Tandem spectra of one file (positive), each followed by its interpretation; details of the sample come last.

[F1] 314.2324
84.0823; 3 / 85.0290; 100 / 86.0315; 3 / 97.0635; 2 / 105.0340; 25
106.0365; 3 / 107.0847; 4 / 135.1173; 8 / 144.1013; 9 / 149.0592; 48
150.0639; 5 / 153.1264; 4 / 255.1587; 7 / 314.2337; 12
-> [M+H]+ of CAR 10:1, C17H31NO4 (rule-based lipid annotation). Eluted at 274 s.
Peak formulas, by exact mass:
- 85.0290: C4H5O2+
- 105.0340: C7H5O+
- 107.0847: C8H11+
- 135.1173: C10H15+ loss of C7H17NO4
- 144.1013: C7H14NO2+ loss of C10H18O2
- 149.0592: C9H9O2+ loss of C8H23NO2
- 255.1587: C14H23O4+ loss of C3H9N
- 314.2337: precursor

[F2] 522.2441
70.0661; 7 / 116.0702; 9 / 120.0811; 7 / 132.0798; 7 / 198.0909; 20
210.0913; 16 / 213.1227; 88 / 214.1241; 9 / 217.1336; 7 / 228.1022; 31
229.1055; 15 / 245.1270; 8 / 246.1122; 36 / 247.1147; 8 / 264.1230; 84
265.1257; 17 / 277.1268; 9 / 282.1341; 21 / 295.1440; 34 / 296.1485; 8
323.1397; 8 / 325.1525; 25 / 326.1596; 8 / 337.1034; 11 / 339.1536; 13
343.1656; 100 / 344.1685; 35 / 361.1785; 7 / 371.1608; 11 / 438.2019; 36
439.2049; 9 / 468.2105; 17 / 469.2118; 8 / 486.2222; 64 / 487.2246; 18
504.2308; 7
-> Ion C25H36N3O9+, likely [M+H]+ of C25H35N3O9; structure open. Class: Carboxylic acids and derivatives. Eluted at 178 s.
Ranked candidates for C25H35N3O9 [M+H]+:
- 0.14 O=C(CNC(Cc1ccccc1)C(=O)N1CCCC1C(=O)N1CCCC1C(=O)O)C(O)C(O)C(O)CO (in silico)
- 0.04 O=C(O)C1CCCN1C(=O)C1CCCN1C(=O)C(Cc1ccccc1)NCC1(O)OC(CO)C(O)C1O (in silico)
- 0.82 none of these
Peak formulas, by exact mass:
- 116.0702: C5H10NO2+
- 120.0811: C8H10N+
- 132.0798: C9H10N+
- 198.0909: C13H12NO+
- 210.0913: C14H12NO+
- 213.1227: C10H17N2O3+
- 217.1336: C13H17N2O+
- 228.1022: C14H14NO2+
- 246.1122: C14H16NO3+
- 264.1230: C14H18NO4+
- 282.1341: C14H20NO5+
- 295.1440: C18H19N2O2+
- 325.1525: C16H23NO6+•
- 326.1596: C16H24NO6+ loss of C9H12N2O3
- 337.1034: C15H17N2O7+ loss of C10H19NO2
- 343.1656: C19H23N2O4+ loss of C6H13NO5
- 371.1608: C20H23N2O5+ loss of C5H13NO4
- 438.2019: C24H28N3O5+ loss of CH8O4
- 468.2105: C22H32N2O9+•
- 486.2222: C25H32N3O7+ loss of 2 H2O

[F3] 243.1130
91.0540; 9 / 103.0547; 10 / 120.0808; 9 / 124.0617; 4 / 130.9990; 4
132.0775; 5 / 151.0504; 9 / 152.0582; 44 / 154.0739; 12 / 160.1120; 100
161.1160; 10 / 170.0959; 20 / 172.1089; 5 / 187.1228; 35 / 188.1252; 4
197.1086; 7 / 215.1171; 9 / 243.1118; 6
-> Ion formula C14H15N2O2+; adduct and structure open. Eluted at 187 s.
Peak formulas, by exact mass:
- 91.0540: C7H7+ loss of C7H8N2O2
- 103.0547: C8H7+ loss of C6H8N2O2
- 120.0808: C8H10N+ loss of C6H5NO2
- 151.0504: C7H7N2O2+ loss of C7H8
- 152.0582: C7H8N2O2+•
- 154.0739: C7H10N2O2+•
- 160.1120: C11H14N+ loss of C3HNO2
- 170.0959: C12H12N+ loss of C2H3NO2
- 187.1228: C12H15N2+ loss of C2O2
- 215.1171: C13H15N2O+ loss of CO
- 243.1118: precursor

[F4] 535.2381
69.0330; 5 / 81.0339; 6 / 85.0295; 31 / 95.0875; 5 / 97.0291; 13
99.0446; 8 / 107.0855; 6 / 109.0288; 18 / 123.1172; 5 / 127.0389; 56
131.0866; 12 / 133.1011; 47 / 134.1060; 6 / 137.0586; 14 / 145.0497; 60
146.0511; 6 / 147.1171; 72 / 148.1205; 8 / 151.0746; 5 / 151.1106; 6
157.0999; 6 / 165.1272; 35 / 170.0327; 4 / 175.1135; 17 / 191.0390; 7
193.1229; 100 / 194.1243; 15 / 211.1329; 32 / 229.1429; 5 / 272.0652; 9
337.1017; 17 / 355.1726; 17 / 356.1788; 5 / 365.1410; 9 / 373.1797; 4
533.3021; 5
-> Ion formula C24H39O13+; adduct and structure open. Eluted at 252 s.
Peak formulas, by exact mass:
- 69.0330: C4H5O+
- 81.0339: C5H5O+
- 97.0291: C5H5O2+
- 99.0446: C5H7O2+
- 107.0855: C8H11+
- 109.0288: C6H5O2+
- 123.1172: C9H15+
- 127.0389: C6H7O3+
- 133.1011: C10H13+
- 145.0497: C6H9O4+
- 147.1171: C11H15+
- 151.0746: C9H11O2+
- 151.1106: C10H15O+
- 165.1272: C11H17O+
- 193.1229: C12H17O2+
- 211.1329: C12H19O3+
- 229.1429: C12H21O4+

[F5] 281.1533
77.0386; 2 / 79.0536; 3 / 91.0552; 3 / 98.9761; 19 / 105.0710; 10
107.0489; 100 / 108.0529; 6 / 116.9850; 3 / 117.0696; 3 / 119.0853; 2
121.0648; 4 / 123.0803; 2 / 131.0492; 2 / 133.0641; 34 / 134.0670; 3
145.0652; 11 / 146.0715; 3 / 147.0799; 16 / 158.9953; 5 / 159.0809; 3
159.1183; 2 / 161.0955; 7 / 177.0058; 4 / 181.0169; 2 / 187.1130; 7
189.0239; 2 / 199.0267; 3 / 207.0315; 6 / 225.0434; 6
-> Ion formula C19H21O2+; adduct and structure open. Eluted at 217 s.
Ranked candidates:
- 0.07 4-[7-(4-hydroxyphenyl)hepta-1,6-dienyl]phenol, Oc1ccc(C=CCCCC=Cc2ccc(O)cc2)cc1 as [M+H]+
- 0.05 1,7-bis(4-hydroxyphenyl)-(6E)-6-hepten-3-ol, Oc1ccc(C=CCCC(O)CCc2ccc(O)cc2)cc1 as [M+H-H2O]+
- 0.88 none of these
Peak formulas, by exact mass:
- 107.0489: C7H7O+ loss of C12H14O
- 121.0648: C8H9O+ loss of C11H12O
- 133.0641: C9H9O+ loss of C10H12O
- 145.0652: C10H9O+ loss of C9H12O
- 147.0799: C10H11O+ loss of C9H10O
- 161.0955: C11H13O+ loss of C8H8O

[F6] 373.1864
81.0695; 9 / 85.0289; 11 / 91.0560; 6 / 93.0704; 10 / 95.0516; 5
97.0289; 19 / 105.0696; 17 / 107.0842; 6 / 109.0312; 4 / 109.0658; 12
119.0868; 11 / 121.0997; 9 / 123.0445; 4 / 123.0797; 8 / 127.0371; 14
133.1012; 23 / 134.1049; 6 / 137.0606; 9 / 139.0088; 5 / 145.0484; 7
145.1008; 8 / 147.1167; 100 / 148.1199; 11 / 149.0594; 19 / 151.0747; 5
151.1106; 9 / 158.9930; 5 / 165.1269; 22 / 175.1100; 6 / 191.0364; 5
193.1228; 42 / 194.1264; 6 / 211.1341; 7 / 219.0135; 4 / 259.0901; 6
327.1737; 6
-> Ion formula C18H29O8+; adduct and structure open. Eluted at 239 s.
Peak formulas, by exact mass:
- 81.0695: C6H9+
- 85.0289: C4H5O2+
- 93.0704: C7H9+
- 97.0289: C5H5O2+
- 105.0696: C8H9+
- 123.0445: C7H7O2+
- 123.0797: C8H11O+
- 133.1012: C10H13+
- 145.1008: C11H13+
- 147.1167: C11H15+
- 149.0594: C9H9O2+
- 151.0747: C9H11O2+
- 158.9930: C5H3O6+
- 165.1269: C11H17O+
- 193.1228: C12H17O2+ loss of C6H12O6
- 219.0135: C7H7O8+ loss of C11H22

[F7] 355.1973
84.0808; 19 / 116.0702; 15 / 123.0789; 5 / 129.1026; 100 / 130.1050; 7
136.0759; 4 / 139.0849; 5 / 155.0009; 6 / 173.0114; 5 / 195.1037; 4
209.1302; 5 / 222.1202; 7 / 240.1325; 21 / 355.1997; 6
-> Ion C16H27N4O5+, likely [M+H]+ of C16H26N4O5; structure open. Eluted at 26 s.
Ranked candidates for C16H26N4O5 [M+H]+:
- 0.21 NCCCCC(NC(=O)C1CCC(=O)N1)C(=O)N1CCCC1C(=O)O (in silico)
- 0.79 none of these
Peak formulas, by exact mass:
- 84.0808: C5H10N+
- 116.0702: C5H10NO2+
- 129.1026: C6H13N2O+
- 136.0759: C8H10NO+
- 355.1997: precursor

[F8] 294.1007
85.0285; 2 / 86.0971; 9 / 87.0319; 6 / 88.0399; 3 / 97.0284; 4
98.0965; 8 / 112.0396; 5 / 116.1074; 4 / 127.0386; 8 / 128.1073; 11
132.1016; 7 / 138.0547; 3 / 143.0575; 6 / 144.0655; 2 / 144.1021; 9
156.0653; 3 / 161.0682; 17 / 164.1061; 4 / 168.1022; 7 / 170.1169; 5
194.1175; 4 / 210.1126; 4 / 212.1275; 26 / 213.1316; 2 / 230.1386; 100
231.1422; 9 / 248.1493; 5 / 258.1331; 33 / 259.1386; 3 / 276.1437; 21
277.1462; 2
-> Ion formula C11H20NO6S+; adduct and structure open. This ion alone may not settle the call. Eluted at 20 s.
Peak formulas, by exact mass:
- 86.0971: C5H12N+
- 98.0965: C6H12N+ loss of C5H8O6S
- 112.0396: C5H6NO2+ loss of C6H14O4S
- 116.1074: C6H14NO+ loss of C5H6O5S
- 127.0386: C6H7O3+ loss of C5H13NO3S
- 128.1073: C7H14NO+ loss of C4H6O5S
- 132.1016: C6H14NO2+ loss of C5H6O4S
- 144.1021: C7H14NO2+ loss of C4H6O4S
- 164.1061: C10H14NO+ loss of CH6O5S
- 168.1022: C9H14NO2+ loss of C2H6O4S
- 170.1169: C9H16NO2+ loss of C2H4O4S
- 210.1126: C11H16NO3+ loss of H4O3S
- 212.1275: C11H18NO3+ loss of H2O3S
- 230.1386: C11H20NO4+ loss of O2S

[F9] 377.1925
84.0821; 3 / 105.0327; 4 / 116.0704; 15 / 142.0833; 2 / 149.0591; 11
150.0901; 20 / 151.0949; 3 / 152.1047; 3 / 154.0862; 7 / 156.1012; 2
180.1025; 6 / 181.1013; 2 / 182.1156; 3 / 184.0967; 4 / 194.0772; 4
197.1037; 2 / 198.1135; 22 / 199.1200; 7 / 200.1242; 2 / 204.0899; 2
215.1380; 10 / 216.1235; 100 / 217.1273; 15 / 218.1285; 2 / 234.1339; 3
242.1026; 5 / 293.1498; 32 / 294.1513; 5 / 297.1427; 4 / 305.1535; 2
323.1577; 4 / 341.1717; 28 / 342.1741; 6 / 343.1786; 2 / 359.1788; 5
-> Ion C16H29N2O8+, likely [M+H]+ of C16H28N2O8; structure open. Class: Carboxylic acids and derivatives. Eluted at 32 s.
Ranked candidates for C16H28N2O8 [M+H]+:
- 0.14 CC(C)C(NCC(=O)C(O)C(O)C(O)CO)C(=O)N1CCCC1C(=O)O (in silico)
- 0.86 none of these
Peak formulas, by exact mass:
- 105.0327: C7H5O+
- 116.0704: C5H10NO2+
- 149.0591: C9H9O2+
- 154.0862: C8H12NO2+
- 180.1025: C10H14NO2+ loss of C6H15NO6
- 215.1380: C10H19N2O3+ loss of C6H10O5
- 216.1235: C10H18NO4+ loss of C6H11NO4
- 242.1026: C11H16NO5+ loss of C5H13NO3
- 293.1498: C15H21N2O4+ loss of CH8O4

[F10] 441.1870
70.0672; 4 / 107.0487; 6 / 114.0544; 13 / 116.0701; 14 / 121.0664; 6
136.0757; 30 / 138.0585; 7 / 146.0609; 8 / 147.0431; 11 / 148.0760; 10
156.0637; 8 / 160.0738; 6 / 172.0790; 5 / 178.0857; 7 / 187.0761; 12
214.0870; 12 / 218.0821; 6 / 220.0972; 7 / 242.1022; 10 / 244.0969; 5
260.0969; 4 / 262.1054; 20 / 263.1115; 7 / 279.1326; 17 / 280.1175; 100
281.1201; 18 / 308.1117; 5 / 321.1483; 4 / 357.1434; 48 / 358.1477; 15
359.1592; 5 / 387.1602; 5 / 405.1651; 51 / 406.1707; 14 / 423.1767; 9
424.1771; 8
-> Ion C20H29N2O9+, likely [M+H]+ of C20H28N2O9; structure open. Class: Carboxylic acids and derivatives. Eluted at 38 s.
Ranked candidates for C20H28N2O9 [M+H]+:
- 0.07 O=C(CNC(Cc1ccc(O)cc1)C(=O)N1CCCC1C(=O)O)C(O)C(O)C(O)CO (in silico)
- 0.06 O=C(O)C1CCCN1C(=O)C(Cc1ccc(O)cc1)NCC1(O)OC(CO)C(O)C1O (in silico)
- 0.87 none of these
Peak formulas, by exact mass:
- 107.0487: C7H7O+
- 114.0544: C5H8NO2+
- 116.0701: C5H10NO2+
- 136.0757: C8H10NO+
- 147.0431: C9H7O2+
- 148.0760: C9H10NO+
- 178.0857: C10H12NO2+
- 187.0761: C12H11O2+
- 214.0870: C13H12NO2+
- 220.0972: C12H14NO3+
- 242.1022: C11H16NO5+ loss of C9H13NO4
- 244.0969: C14H14NO3+ loss of C6H15NO6
- 280.1175: C14H18NO5+ loss of C6H11NO4
- 308.1117: C15H18NO6+ loss of C5H11NO3
- 357.1434: C19H21N2O5+ loss of CH8O4
- 359.1592: C19H23N2O5+ loss of CH6O4
- 405.1651: C20H25N2O7+ loss of 2 H2O
- 423.1767: C20H27N2O8+ loss of H2O

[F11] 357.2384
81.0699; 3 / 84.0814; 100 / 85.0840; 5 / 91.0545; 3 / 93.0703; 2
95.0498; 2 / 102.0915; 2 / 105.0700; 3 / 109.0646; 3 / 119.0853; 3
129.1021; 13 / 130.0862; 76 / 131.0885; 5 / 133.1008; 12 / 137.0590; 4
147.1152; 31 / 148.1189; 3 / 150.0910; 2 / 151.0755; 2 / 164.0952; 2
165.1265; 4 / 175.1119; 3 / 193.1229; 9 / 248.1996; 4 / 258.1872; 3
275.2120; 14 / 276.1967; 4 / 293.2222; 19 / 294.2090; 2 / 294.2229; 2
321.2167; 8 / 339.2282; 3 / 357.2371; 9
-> Ion C18H33N2O5+, likely [M+H]+ of C18H32N2O5; structure open. Class: Carboxylic acids and derivatives. Eluted at 250 s.
Peak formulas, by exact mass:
- 84.0814: C5H10N+
- 129.1021: C6H13N2O+
- 130.0862: C6H12NO2+
- 133.1008: C10H13+
- 193.1229: C12H17O2+ loss of C6H16N2O3
- 275.2120: C17H27N2O+ loss of CH6O4
- 293.2222: C17H29N2O2+ loss of CH2O2 + H2O
- 321.2167: C18H29N2O3+ loss of 2 H2O
- 357.2371: precursor

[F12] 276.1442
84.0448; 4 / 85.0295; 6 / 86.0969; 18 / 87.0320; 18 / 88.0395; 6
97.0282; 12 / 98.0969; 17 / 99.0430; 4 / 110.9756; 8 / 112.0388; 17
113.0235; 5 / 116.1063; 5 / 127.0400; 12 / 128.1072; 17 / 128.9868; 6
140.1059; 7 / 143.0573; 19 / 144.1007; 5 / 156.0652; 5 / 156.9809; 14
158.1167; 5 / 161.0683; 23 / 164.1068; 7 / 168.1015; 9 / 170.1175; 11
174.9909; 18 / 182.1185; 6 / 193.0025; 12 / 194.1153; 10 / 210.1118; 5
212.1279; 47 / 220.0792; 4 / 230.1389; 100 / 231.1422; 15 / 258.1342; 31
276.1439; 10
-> Ion formula C12H22NO6+; adduct and structure open. Class: Carboxylic acids and derivatives. Eluted at 21 s.
Peak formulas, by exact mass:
- 84.0448: C4H6NO+ loss of C8H16O5
- 86.0969: C5H12N+ loss of C7H10O6
- 88.0395: C3H6NO2+ loss of C9H16O4
- 97.0282: C5H5O2+ loss of C7H17NO4
- 98.0969: C6H12N+ loss of C6H10O6
- 99.0430: C5H7O2+ loss of C7H15NO4
- 112.0388: C5H6NO2+ loss of C7H16O4
- 113.0235: C5H5O3+ loss of C7H17NO3
- 116.1063: C6H14NO+ loss of C6H8O5
- 128.1072: C7H14NO+ loss of C5H8O5
- 156.0652: C7H10NO3+ loss of C5H12O3
- 158.1167: C8H16NO2+ loss of C4H6O4
- 164.1068: C10H14NO+ loss of C2H8O5
- 168.1015: C9H14NO2+ loss of C3H8O4
- 170.1175: C9H16NO2+ loss of C3H6O4
- 210.1118: C11H16NO3+ loss of CH6O3
- 212.1279: C11H18NO3+ loss of CH2O2 + H2O
- 230.1389: C11H20NO4+ loss of CH2O2
- 258.1342: C12H20NO5+ loss of H2O
- 276.1439: precursor

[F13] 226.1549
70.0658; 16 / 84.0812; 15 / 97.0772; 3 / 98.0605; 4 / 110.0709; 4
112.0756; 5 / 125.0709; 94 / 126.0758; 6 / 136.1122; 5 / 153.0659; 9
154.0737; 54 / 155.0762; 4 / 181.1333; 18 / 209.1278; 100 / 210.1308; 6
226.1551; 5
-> Ion C11H20N3O2+, likely [M+H]+ of C11H19N3O2; structure open. Eluted at 21 s.
Ranked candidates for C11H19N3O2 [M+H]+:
- 0.30 NCCCCC1NC(=O)C2CCCN2C1=O
- 0.70 none of these
Peak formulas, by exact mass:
- 70.0658: C4H8N+ loss of C7H12N2O2
- 84.0812: C5H10N+ loss of C6H10N2O2
- 98.0605: C5H8NO+ loss of C6H12N2O
- 110.0709: C5H8N3+ loss of C6H12O2
- 112.0756: C6H10NO+ loss of C5H10N2O
- 125.0709: C6H9N2O+ loss of C5H11NO
- 136.1122: C9H14N+ loss of C2H6N2O2
- 153.0659: C7H9N2O2+ loss of C4H11N
- 154.0737: C7H10N2O2+•
- 181.1333: C10H17N2O+ loss of CH3NO
- 209.1278: C11H17N2O2+ loss of NH3
- 226.1551: precursor

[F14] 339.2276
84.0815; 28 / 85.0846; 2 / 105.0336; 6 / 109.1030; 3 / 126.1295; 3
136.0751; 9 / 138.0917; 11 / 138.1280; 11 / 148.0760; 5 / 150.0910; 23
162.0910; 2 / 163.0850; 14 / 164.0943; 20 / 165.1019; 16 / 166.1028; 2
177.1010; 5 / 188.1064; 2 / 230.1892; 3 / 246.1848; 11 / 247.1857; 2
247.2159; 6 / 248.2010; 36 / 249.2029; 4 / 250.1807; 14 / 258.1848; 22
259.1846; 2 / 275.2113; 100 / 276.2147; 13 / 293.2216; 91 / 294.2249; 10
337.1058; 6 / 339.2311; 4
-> Ion C18H31N2O4+, likely [M+H]+ of C18H30N2O4; structure open. Eluted at 274 s.
Peak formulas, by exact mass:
- 84.0815: C5H10N+
- 105.0336: C7H5O+
- 136.0751: C8H10NO+
- 138.0917: C8H12NO+
- 138.1280: C9H16N+
- 148.0760: C9H10NO+ loss of C9H21NO3
- 150.0910: C9H12NO+ loss of C9H19NO3
- 164.0943: C9H12N2O+•
- 165.1019: C9H13N2O+ loss of C9H18O3
- 246.1848: C16H24NO+ loss of C2H7NO3
- 247.2159: C16H27N2+ loss of C2H4O4
- 248.2010: C16H26NO+ loss of C2H5NO3
- 250.1807: C15H24NO2+ loss of C3H7NO2
- 258.1848: C17H24NO+ loss of CH7NO3
- 275.2113: C17H27N2O+ loss of CH2O2 + H2O
- 293.2216: C17H29N2O2+ loss of CH2O2
- 339.2311: precursor

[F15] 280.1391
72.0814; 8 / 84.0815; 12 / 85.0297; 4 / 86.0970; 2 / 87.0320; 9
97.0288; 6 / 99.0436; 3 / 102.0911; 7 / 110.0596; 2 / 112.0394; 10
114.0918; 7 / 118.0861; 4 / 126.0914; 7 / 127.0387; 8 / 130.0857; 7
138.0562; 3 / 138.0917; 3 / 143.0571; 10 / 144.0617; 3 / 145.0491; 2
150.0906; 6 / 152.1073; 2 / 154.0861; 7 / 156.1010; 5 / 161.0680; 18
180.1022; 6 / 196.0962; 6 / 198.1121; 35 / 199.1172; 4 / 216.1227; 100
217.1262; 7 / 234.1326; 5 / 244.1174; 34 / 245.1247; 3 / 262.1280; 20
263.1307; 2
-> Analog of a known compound (CC(C)(C)C(N)C(=O)OCC(=O)C(O)C(O)C(O)CO); mass difference -14.0157, -CH2. Formula C11H21NO7, [M+H]+. The link is tentative. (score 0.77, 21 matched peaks). Eluted at 17 s.
Peak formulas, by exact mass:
- 72.0814: C4H10N+
- 84.0815: C5H10N+ loss of C6H12O7
- 86.0970: C5H12N+ loss of C6H10O7
- 97.0288: C5H5O2+ loss of C6H17NO5
- 102.0911: C5H12NO+ loss of C6H10O6
- 114.0918: C6H12NO+ loss of C5H10O6
- 118.0861: C5H12NO2+ loss of C6H10O5
- 130.0857: C6H12NO2+ loss of C5H10O5
- 138.0917: C8H12NO+ loss of C3H10O6
- 150.0906: C9H12NO+ loss of C2H10O6
- 152.1073: C9H14NO+ loss of C2H8O6
- 154.0861: C8H12NO2+ loss of C3H10O5
- 156.1010: C8H14NO2+ loss of C3H8O5
- 196.0962: C10H14NO3+ loss of CH8O4
- 198.1121: C10H16NO3+ loss of CH6O4
- 216.1227: C10H18NO4+ loss of CH2O2 + H2O
- 234.1326: C10H20NO5+ loss of CH2O2
- 244.1174: C11H18NO5+ loss of 2 H2O
- 262.1280: C11H20NO6+ loss of H2O

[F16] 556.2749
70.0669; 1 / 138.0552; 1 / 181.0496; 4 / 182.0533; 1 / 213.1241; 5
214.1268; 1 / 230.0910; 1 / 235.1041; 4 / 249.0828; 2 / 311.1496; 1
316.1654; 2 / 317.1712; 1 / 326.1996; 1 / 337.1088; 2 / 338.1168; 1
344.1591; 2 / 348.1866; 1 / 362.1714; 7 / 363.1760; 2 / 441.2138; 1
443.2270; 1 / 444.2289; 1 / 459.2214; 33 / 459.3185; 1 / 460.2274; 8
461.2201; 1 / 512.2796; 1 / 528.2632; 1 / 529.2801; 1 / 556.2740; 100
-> Ion C26H39N5NaO7+, likely [M+Na]+ of C26H39N5O7; structure open. Eluted at 190 s.
Ranked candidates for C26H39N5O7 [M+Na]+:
- 0.09 CCC(C)C(NC(=O)C1CCCN1C(=O)C1CCC(=O)N1)C(=O)N1CCCC1C(=O)N1CCCC1C(=O)O (in silico)
- 0.04 CC(C)CC(NC(=O)C1CCCN1C(=O)C1CCC(=O)N1)C(=O)N1CCCC1C(=O)N1CCCC1C(=O)O (in silico)
- 0.87 none of these
Peak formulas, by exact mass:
- 181.0496: C9H9O4+
- 235.1041: C7H15N4O5+
- 249.0828: C7H13N4O6+
- 316.1654: C17H22N3O3+
- 459.2214: C21H32N4NaO6+ loss of C5H7NO
- 556.2740: precursor

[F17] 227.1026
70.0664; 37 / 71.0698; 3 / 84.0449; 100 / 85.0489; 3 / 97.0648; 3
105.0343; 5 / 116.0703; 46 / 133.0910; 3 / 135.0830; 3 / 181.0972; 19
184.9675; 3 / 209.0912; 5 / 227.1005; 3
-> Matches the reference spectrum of PyroGlu-Pro. Formula C10H14N2O4, ion [M+H]+, structure O=C1CCC(C(=O)N2CCCC2C(=O)O)N1. Belongs to Organic acids and derivatives / Carboxylic acids and derivatives. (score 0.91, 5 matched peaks). Eluted at 32 s.
Peak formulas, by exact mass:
- 84.0449: C4H6NO+ loss of C6H9NO3
- 116.0703: C5H10NO2+ loss of C5H5NO2
- 181.0972: C9H13N2O2+ loss of CH2O2
- 209.0912: C10H13N2O3+ loss of H2O
- 227.1005: precursor

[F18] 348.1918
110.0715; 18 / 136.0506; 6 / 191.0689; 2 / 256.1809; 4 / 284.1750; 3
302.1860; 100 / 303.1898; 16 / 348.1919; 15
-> Tentative composition C18H26N3O4+. Eluted at 255 s.
Peak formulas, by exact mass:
- 110.0715: C5H8N3+
- 136.0506: C6H6N3O+
- 302.1860: C17H24N3O2+ loss of CH2O2
- 348.1919: precursor

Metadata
Species: Homo sapiens
Instrument: maXis
Clinical group: preterm infant
Method: C18 RP-UHPLC, positive mode, Bruker maXis
Material: milk feed
Study: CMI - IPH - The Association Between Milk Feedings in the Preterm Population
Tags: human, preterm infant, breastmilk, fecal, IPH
